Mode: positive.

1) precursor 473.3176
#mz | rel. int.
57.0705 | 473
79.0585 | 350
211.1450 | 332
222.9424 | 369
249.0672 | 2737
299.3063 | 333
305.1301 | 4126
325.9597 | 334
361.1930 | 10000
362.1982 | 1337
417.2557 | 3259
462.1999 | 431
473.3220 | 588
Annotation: Ion C29H46O3P+, likely [M+H]+ of C29H45O3P; structure open. Class: Benzene and substituted derivatives. (p = 0.92). RT = 543 s.
Fragment ions: 57.0705 = C4H9+; 249.0672 = C13H14O3P+; 305.1301 = C17H22O3P+; 361.1930 = C21H30O3P+; 417.2557 = C25H38O3P+ loss of C4H8; 473.3220 = C29H46O3P+ (precursor)
Ranked candidates for C29H45O3P [M+H]+: 25% CC(C)(C)c1ccc(OP(C)(=O)Oc2ccc(C(C)(C)C)cc2C(C)(C)C)c(C(C)(C)C)c1; 14% bis(2,4-ditert-butylphenyl) methyl phosphite, COP(Oc1ccc(C(C)(C)C)cc1C(C)(C)C)Oc1ccc(C(C)(C)C)cc1C(C)(C)C; 11% Cc1cc(C(C)(C)C)c(OP(O)Oc2ccc(C(C)(C)C)cc2C(C)(C)C)c(C(C)(C)C)c1; 50% other

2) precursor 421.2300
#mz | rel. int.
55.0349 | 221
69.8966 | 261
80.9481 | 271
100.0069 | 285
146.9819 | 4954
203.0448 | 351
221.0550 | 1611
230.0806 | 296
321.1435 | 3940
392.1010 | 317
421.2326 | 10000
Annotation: Ion C18H39NaO7P+, likely [M+Na]+ of C18H39O7P; structure open. Class: Organic phosphoric acids and derivatives. (p = 0.99). RT = 391 s.
Fragment ions: 146.9819 = C2H5NaO4P+; 203.0448 = C6H13NaO4P+; 221.0550 = C6H15NaO5P+; 321.1435 = C12H27NaO6P+; 421.2326 = C18H39NaO7P+ (precursor)
Ranked candidates for C18H39O7P [M+Na]+: 17% Tri(butoxyethyl)phosphate, CCCCOCCOP(=O)(OCCOCCCC)OCCOCCCC; 83% other

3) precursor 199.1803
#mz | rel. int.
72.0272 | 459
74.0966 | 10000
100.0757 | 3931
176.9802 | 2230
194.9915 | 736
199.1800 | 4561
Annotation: Ion C11H23N2O+, likely [M+H]+ of C11H22N2O; structure open. Class: Organic carbonic acids and derivatives. (p = 0.95). RT = 35 s.
Fragment ions: 74.0966 = C4H12N+; 100.0757 = C5H10NO+ loss of C6H13N; 199.1800 = C11H23N2O+ (precursor)
Ranked candidates for C11H22N2O [M+H]+: 21% 3-cyclohexyl-1,1-diethylurea, CCN(CC)C(=O)NC1CCCCC1; 79% other

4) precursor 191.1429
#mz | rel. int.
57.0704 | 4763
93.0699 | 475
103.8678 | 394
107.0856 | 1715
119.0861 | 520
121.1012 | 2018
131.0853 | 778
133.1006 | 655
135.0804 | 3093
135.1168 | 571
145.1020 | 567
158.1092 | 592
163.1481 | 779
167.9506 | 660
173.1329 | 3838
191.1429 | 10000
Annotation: Ion formula C13H19O+; adduct and structure open. (p = 1.00). RT = 290 s.
Fragment ions: 57.0704 = C4H9+; 93.0699 = C7H9+ loss of C6H10O; 107.0856 = C8H11+ loss of C5H8O; 119.0861 = C9H11+ loss of C4H8O; 121.1012 = C9H13+ loss of C4H6O; 131.0853 = C10H11+ loss of C3H8O; 133.1006 = C10H13+ loss of C3H6O; 135.0804 = C9H11O+ loss of C4H8; 135.1168 = C10H15+ loss of C3H4O; 145.1020 = C11H13+ loss of C2H6O; 158.1092 = C12H14+•; 163.1481 = C12H19+ loss of CO; 173.1329 = C13H17+ loss of H2O; 191.1429 = C13H19O+ (precursor)

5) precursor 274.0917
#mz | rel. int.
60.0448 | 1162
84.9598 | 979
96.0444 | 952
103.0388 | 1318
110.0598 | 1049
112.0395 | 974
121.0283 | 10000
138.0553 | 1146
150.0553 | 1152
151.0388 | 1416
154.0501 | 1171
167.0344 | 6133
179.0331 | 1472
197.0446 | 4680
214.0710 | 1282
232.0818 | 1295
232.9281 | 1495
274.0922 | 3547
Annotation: Ion formula C11H16NO7+; adduct and structure open. Class: Organooxygen compounds. (p = 1.00). RT = 14 s.
Fragment ions: 60.0448 = C2H6NO+; 96.0444 = C5H6NO+; 103.0388 = C4H7O3+; 110.0598 = C6H8NO+; 112.0395 = C5H6NO2+; 121.0283 = C7H5O2+; 138.0553 = C7H8NO2+; 150.0553 = C8H8NO2+; 151.0388 = C8H7O3+; 154.0501 = C7H8NO3+; 167.0344 = C8H7O4+; 179.0331 = C9H7O4+ loss of C2H9NO3; 197.0446 = C9H9O5+ loss of C2H7NO2; 214.0710 = C9H12NO5+ loss of C2H4O2; 232.0818 = C9H14NO6+ loss of C2H2O; 274.0922 = C11H16NO7+ (precursor)

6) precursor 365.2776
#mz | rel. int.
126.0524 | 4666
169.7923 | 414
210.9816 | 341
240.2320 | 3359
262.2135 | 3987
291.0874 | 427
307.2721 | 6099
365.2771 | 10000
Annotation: [M+Na]+ of C19H38N2O3: Lauramidopropyl betaine, CCCCCCCCCCCC(=O)NCCC[N+](C)(C)CC(=O)[O-], or an isomer much like it. Class: Carboxylic acids and derivatives. (p = 0.94). RT = 295 s.
Fragment ions: 126.0524 = C4H9NNaO2+; 240.2320 = C15H30NO+; 262.2135 = C15H29NNaO+; 307.2721 = C17H36N2NaO+ loss of C2H2O2; 365.2771 = C19H38N2NaO3+ (precursor)
Ranked candidates for C19H38N2O3 [M+Na]+: 94% Lauramidopropyl betaine, CCCCCCCCCCCC(=O)NCCC[N+](C)(C)CC(=O)[O-]; 6% other

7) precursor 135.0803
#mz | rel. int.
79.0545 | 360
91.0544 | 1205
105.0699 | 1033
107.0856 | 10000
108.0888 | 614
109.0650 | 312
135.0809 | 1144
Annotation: Ion formula C9H11O+; adduct and structure open. Class: Benzene and substituted derivatives. (p = 1.00). RT = 333 s.
Fragment ions: 91.0544 = C7H7+ loss of C2H4O; 105.0699 = C8H9+ loss of CH2O; 107.0856 = C8H11+ loss of CO; 135.0809 = C9H11O+ (precursor)

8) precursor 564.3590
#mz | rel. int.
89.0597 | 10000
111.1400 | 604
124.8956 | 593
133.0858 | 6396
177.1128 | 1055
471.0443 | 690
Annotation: Best structure, with high confidence: dodecaethylene glycol, OCCOCCOCCOCCOCCOCCOCCOCCOCCOCCOCCOCCO (C24H50O13, [M+NH4]+). Class: Organooxygen compounds. (p = 0.95). RT = 178 s.
Fragment ions: 89.0597 = C4H9O2+ (piece *CCOCCO); 133.0858 = C6H13O3+ (piece *CCOCCOCCO); 177.1128 = C8H17O4+ (piece *CCOCCOCCOCCO)
Ranked candidates for C24H50O13 [M+NH4]+: 95% dodecaethylene glycol, OCCOCCOCCOCCOCCOCCOCCOCCOCCOCCOCCOCCO; 5% other

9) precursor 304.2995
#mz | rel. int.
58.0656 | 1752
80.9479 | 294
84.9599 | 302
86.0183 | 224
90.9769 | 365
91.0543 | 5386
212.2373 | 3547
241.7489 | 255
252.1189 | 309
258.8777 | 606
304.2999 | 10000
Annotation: [M]+ of C21H38N: Benzododecinium, CCCCCCCCCCCC[N+](C)(C)Cc1ccccc1, or an isomer much like it. Class: Benzene and substituted derivatives. (p = 0.95). RT = 370 s.
Fragment ions: 58.0656 = C3H8N+; 91.0543 = C7H7+; 212.2373 = C14H30N+ loss of C7H8; 304.2999 = C21H38N+ (precursor)
Ranked candidates for C21H38N [M]+: 95% Benzododecinium, CCCCCCCCCCCC[N+](C)(C)Cc1ccccc1; 5% other

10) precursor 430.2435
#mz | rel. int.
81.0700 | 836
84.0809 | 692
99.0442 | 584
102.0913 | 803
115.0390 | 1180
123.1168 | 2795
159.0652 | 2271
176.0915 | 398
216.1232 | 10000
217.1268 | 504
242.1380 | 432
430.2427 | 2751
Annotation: Ion formula C21H36NO8+; adduct and structure open. Class: Carboxylic acids and derivatives. (p = 0.99). RT = 186 s.
Fragment ions: 81.0700 = C6H9+; 84.0809 = C5H10N+; 99.0442 = C5H7O2+; 102.0913 = C5H12NO+; 115.0390 = C5H7O3+; 123.1168 = C9H15+; 159.0652 = C7H11O4+; 216.1232 = C10H18NO4+; 242.1380 = C12H20NO4+; 430.2427 = C21H36NO8+ (precursor)

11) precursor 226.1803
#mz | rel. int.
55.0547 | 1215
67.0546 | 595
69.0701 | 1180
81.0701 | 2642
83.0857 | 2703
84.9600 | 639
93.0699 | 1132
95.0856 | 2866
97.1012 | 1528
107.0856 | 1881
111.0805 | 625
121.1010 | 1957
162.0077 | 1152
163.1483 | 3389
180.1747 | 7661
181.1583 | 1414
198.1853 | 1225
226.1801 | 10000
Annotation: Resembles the [M+H-H2O]+ spectrum of FA 13:1;O2 (m/z 227.1642); the precursor differs by +HN -O. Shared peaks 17, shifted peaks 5. That gives C13H24NO2+. The scaffold is a hypothesis. RT = 259 s.
Fragment ions: 55.0547 = C4H7+; 67.0546 = C5H7+; 69.0701 = C5H9+; 81.0701 = C6H9+; 83.0857 = C6H11+; 93.0699 = C7H9+; 95.0856 = C7H11+; 97.1012 = C7H13+; 107.0856 = C8H11+; 111.0805 = C7H11O+; 121.1010 = C9H13+; 163.1483 = C12H19+ loss of CH5NO2; 180.1747 = C12H22N+ loss of CH2O2; 181.1583 = C12H21O+ loss of CH3NO; 226.1801 = C13H24NO2+ (precursor)

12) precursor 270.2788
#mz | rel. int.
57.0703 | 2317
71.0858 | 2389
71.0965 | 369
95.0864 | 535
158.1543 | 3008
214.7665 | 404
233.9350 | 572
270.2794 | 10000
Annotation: Ion C17H36NO+, likely [M+H]+ of C17H35NO; structure open. (p = 0.96). RT = 469 s.
Fragment ions: 57.0703 = C4H9+; 71.0858 = C5H11+; 95.0864 = C7H11+; 158.1543 = C9H20NO+; 270.2794 = C17H36NO+ (precursor)
Ranked candidates for C17H35NO [M+H]+: 28% N,N-bis(2-ethylhexyl)formamide, CCCCC(CC)CN(C=O)CC(CC)CCCC; 6% N,N-dioctylformamide, CCCCCCCCN(C=O)CCCCCCCC; 4% N-octylnonanamide, CCCCCCCCNC(=O)CCCCCCCC; 62% other

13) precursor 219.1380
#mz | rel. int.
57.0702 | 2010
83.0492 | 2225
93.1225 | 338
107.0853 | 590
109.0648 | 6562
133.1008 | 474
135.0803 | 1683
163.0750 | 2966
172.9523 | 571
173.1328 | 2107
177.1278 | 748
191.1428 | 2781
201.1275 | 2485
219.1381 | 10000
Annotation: Ion formula C14H19O2+; adduct and structure open. (p = 1.00). RT = 291 s.
Fragment ions: 57.0702 = C4H9+; 83.0492 = C5H7O+; 107.0853 = C8H11+; 109.0648 = C7H9O+; 133.1008 = C10H13+ loss of C4H6O2; 135.0803 = C9H11O+ loss of C5H8O; 163.0750 = C10H11O2+ loss of C4H8; 173.1328 = C13H17+ loss of CH2O2; 177.1278 = C12H17O+ loss of C2H2O; 191.1428 = C13H19O+ loss of CO; 201.1275 = C14H17O+ loss of H2O; 219.1381 = C14H19O2+ (precursor)

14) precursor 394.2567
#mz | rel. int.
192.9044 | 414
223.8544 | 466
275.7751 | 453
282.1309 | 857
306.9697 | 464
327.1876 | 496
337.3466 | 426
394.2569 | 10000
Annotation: Not annotated. RT = 409 s

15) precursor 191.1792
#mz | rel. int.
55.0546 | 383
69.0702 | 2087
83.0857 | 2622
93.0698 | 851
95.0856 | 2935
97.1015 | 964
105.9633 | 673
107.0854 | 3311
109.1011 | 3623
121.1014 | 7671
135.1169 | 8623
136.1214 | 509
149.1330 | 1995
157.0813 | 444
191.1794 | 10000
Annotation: Ion formula C14H23+; adduct and structure open. (p = 1.00). RT = 334 s.
Fragment ions: 55.0546 = C4H7+; 69.0702 = C5H9+; 83.0857 = C6H11+; 93.0698 = C7H9+ loss of C7H14; 95.0856 = C7H11+ loss of C7H12; 97.1015 = C7H13+ loss of C7H10; 107.0854 = C8H11+ loss of C6H12; 109.1011 = C8H13+ loss of C6H10; 121.1014 = C9H13+ loss of C5H10; 135.1169 = C10H15+ loss of C4H8; 149.1330 = C11H17+ loss of C3H6; 191.1794 = C14H23+ (precursor)

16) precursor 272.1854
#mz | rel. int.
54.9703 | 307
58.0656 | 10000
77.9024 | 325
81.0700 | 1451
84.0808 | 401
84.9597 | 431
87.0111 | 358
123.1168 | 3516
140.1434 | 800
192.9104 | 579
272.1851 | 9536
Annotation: Ion C14H26NO4+, likely [M+H]+ of C14H25NO4; structure open. Class: Fatty Acyls. (p = 0.97). RT = 131 s.
Fragment ions: 58.0656 = C3H8N+; 81.0700 = C6H9+; 84.0808 = C5H10N+; 123.1168 = C9H15+; 140.1434 = C9H18N+; 272.1851 = C14H26NO4+ (precursor)
Ranked candidates for C14H25NO4 [M+H]+: 25% COC(=O)CCC(=O)OC1CC(C)(C)NC(C)(C)C1; 23% CC1(C)CC(OC(=O)CCCC(=O)O)CC(C)(C)N1; 4% CC(CC(=O)OC1CC(C)(C)NC(C)(C)C1)C(=O)O; 48% other

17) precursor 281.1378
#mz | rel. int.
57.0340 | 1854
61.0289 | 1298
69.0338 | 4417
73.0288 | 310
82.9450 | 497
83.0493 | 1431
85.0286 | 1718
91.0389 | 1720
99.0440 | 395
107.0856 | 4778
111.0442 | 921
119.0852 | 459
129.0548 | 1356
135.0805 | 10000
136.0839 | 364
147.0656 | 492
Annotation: Ion formula C15H21O5+; adduct and structure open. (p = 1.00). RT = 333 s.
Fragment ions: 57.0340 = C3H5O+; 61.0289 = C2H5O2+; 69.0338 = C4H5O+; 83.0493 = C5H7O+; 85.0286 = C4H5O2+; 91.0389 = C3H7O3+; 107.0856 = C8H11+; 111.0442 = C6H7O2+; 119.0852 = C9H11+; 129.0548 = C6H9O3+; 135.0805 = C9H11O+; 147.0656 = C6H11O4+
Ranked candidates for C15H22O6 [M+H-H2O]+: 27% Cc1ccc(C2OC(CO)C(O)C(C(O)CO)O2)cc1C; 9% Cc1ccc(C2OCC(O)C(C(O)C(O)CO)O2)cc1C; 7% Cc1ccc(C2OCC(O)C(C(O)C(O)CO)O2)c(C)c1; 57% other

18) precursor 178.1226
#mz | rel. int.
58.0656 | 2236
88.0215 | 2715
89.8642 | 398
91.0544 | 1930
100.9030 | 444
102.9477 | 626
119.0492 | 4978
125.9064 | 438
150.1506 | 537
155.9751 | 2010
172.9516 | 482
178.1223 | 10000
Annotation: Ion formula C11H16NO+; adduct and structure open. (p = 1.00). RT = 13 s.
Fragment ions: 58.0656 = C3H8N+; 91.0544 = C7H7+ loss of C4H9NO; 119.0492 = C8H7O+ loss of C3H9N; 178.1223 = C11H16NO+ (precursor)
Ranked candidates for C11H16NO [M]+: 23% trimethyl(phenacyl)azanium, C[N+](C)(C)CC(=O)c1ccccc1; 18% (3-formylphenyl)methyl-trimethylazanium, C[N+](C)(C)Cc1cccc(C=O)c1; 17% (2-formylphenyl)methyl-trimethylazanium, C[N+](C)(C)Cc1ccccc1C=O; 4% (4-formylphenyl)methyl-trimethylazanium, C[N+](C)(C)Cc1ccc(C=O)cc1; 38% other

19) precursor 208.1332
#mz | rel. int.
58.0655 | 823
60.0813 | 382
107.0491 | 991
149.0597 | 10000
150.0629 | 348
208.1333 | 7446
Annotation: Ion formula C12H18NO2+; adduct and structure open. (p = 1.00). RT = 17 s.
Fragment ions: 58.0655 = C3H8N+; 107.0491 = C7H7O+; 149.0597 = C9H9O2+ loss of C3H9N; 208.1333 = C12H18NO2+ (precursor)

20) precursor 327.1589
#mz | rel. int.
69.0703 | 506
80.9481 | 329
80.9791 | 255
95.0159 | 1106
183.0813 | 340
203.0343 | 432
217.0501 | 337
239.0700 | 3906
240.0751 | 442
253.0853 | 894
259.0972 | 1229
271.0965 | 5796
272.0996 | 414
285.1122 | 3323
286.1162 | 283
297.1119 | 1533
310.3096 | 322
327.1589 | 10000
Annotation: Ion C20H23O4+, likely [M+H]+ of C20H22O4; structure open. Class: Coumarins and derivatives. (p = 0.99). RT = 414 s.
Fragment ions: 69.0703 = C5H9+; 183.0813 = C13H11O+; 203.0343 = C11H7O4+; 217.0501 = C12H9O4+; 239.0700 = C15H11O3+ loss of C5H12O; 253.0853 = C16H13O3+ loss of C4H10O; 259.0972 = C15H15O4+ loss of C5H8; 271.0965 = C16H15O4+ loss of C4H8; 285.1122 = C17H17O4+ loss of C3H6; 297.1119 = C18H17O4+ loss of C2H6; 327.1589 = C20H23O4+ (precursor)
Ranked candidates for C20H22O4 [M+H]+: 40% Dentatin, C=CC(C)(C)c1c2c(c(OC)c3ccc(=O)oc13)C=CC(C)(C)O2; 24% C=CC(C)(C)c1c(OC)c2c(c3ccc(=O)oc13)OC(C)(C)C=C2; 36% other

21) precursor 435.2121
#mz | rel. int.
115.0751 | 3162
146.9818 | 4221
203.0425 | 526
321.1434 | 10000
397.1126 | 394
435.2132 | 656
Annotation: Ion C18H37NaO8P+, likely [M+Na]+ of C18H37O8P; structure open. Class: Organic phosphoric acids and derivatives. (p = 0.98). RT = 372 s.
Fragment ions: 115.0751 = C6H11O2+; 146.9818 = C2H5NaO4P+; 321.1434 = C12H27NaO6P+; 435.2132 = C18H37NaO8P+ (precursor)
Ranked candidates for C18H37O8P [M+Na]+: 11% bis(2-butoxyethyl) 2-(4-oxobutoxy)ethyl phosphate, CCCCOCCOP(=O)(OCCOCCCC)OCCOCCCC=O; 8% CCCCOCCOP(=O)(OCCOCCCC)OCCOC(=O)CCC (in silico); 3% CCCCOCCOP(=O)(OCCOCCCC)OCCOC(=O)C(C)C (in silico); 78% other

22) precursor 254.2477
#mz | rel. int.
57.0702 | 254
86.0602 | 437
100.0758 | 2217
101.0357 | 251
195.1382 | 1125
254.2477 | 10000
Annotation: Ion formula C16H32NO+; adduct and structure open. (p = 1.00). RT = 306 s.
Fragment ions: 57.0702 = C4H9+; 86.0602 = C4H8NO+; 100.0758 = C5H10NO+; 254.2477 = C16H32NO+ (precursor)

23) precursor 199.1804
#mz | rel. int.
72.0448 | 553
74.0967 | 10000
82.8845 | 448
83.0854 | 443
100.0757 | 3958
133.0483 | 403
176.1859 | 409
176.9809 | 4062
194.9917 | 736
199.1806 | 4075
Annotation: Ion C11H23N2O+, likely [M+H]+ of C11H22N2O; structure open. Class: Organic carbonic acids and derivatives. (p = 0.94). RT = 66 s.
Fragment ions: 72.0448 = C3H6NO+; 74.0967 = C4H12N+; 83.0854 = C6H11+; 100.0757 = C5H10NO+ loss of C6H13N; 199.1806 = C11H23N2O+ (precursor)
Ranked candidates for C11H22N2O [M+H]+: 21% 3-cyclohexyl-1,1-diethylurea, CCN(CC)C(=O)NC1CCCCC1; 79% other

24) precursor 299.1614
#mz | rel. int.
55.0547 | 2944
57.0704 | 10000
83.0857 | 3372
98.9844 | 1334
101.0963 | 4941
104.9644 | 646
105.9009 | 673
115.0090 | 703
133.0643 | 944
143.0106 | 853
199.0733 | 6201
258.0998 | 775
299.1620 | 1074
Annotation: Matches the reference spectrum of Bis(2-butoxyethyl) hydrogen phosphate. Formula C12H27O6P, ion [M+H]+, structure CCCCOCCOP(=O)(O)OCCOCCCC. RT = 393 s.
Fragment ions: 55.0547 = C4H7+; 57.0704 = C4H9+ (piece *CCCC); 83.0857 = C6H11+; 98.9844 = H4O4P+; 101.0963 = C6H13O+ (piece *CCOCCCC); 143.0106 = C2H8O5P+; 199.0733 = C6H16O5P+ (piece *OP(=O)(O)OCCOCCCC); 299.1620 = C12H28O6P+ (precursor)

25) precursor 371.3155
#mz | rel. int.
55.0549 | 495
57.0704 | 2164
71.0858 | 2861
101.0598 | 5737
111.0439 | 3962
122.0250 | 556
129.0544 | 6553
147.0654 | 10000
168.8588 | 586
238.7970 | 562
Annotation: Putatively Di(2-ethylhexyl) adipate (C22H42O4, [M+H]+): CCCCC(CC)COC(=O)CCCCC(=O)OCC(CC)CCCC Stereochemistry is not determined. Compound class: Lipids and lipid-like molecules > Fatty Acyls. RT = 539 s.
Fragment ions: 55.0549 = C4H7+; 57.0704 = C4H9+ (piece *CCCC); 71.0858 = C5H11+; 101.0598 = C5H9O2+; 111.0439 = C6H7O2+; 129.0544 = C6H9O3+; 147.0654 = C6H11O4+

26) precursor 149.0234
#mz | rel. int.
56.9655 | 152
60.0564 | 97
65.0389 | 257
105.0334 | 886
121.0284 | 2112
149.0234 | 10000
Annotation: Ion formula C8H5O3+; adduct and structure open. (p = 1.00). RT = 401 s.
Fragment ions: 65.0389 = C5H5+ loss of C3O3; 105.0334 = C7H5O+ loss of CO2; 121.0284 = C7H5O2+ loss of CO; 149.0234 = C8H5O3+ (precursor)

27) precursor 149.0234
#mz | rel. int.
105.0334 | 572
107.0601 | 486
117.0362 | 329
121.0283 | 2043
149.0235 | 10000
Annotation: Ion formula C8H5O3+; adduct and structure open. (p = 0.99). RT = 464 s.
Fragment ions: 105.0334 = C7H5O+ loss of CO2; 121.0283 = C7H5O2+ loss of CO; 149.0235 = C8H5O3+ (precursor)

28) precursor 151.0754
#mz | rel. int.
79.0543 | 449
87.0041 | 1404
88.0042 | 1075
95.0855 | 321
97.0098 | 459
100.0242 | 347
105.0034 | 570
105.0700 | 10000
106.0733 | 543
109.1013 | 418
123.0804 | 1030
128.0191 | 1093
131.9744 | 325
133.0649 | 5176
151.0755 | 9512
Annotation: Ion C9H11O2+, likely [M+H]+ of C9H10O2; structure open. (p = 0.98). RT = 367 s.
Fragment ions: 79.0543 = C6H7+ loss of C3H4O2; 105.0700 = C8H9+ loss of CH2O2; 123.0804 = C8H11O+ loss of CO; 133.0649 = C9H9O+ loss of H2O; 151.0755 = C9H11O2+ (precursor)
Ranked candidates for C9H10O2 [M+H]+: 30% Hydrocinnamic acid, O=C(O)CCc1ccccc1; 5% CC(=O)c1cc(C)ccc1O; 65% other

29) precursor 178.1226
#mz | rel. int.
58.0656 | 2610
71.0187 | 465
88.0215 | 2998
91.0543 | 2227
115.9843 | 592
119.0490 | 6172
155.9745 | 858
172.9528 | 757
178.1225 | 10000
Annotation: Ion formula C11H16NO+; adduct and structure open. (p = 1.00). RT = 55 s.
Fragment ions: 58.0656 = C3H8N+; 91.0543 = C7H7+ loss of C4H9NO; 119.0490 = C8H7O+ loss of C3H9N; 178.1225 = C11H16NO+ (precursor)
Ranked candidates for C11H16NO [M]+: 34% (3-formylphenyl)methyl-trimethylazanium, C[N+](C)(C)Cc1cccc(C=O)c1; 27% (2-formylphenyl)methyl-trimethylazanium, C[N+](C)(C)Cc1ccccc1C=O; 16% trimethyl(phenacyl)azanium, C[N+](C)(C)CC(=O)c1ccccc1; 4% (4-formylphenyl)methyl-trimethylazanium, C[N+](C)(C)Cc1ccc(C=O)cc1; 19% other

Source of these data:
Acquired on: Q Exactive
Method: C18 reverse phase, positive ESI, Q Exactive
Run type: standard
Data set: ONR Primary Bile acids
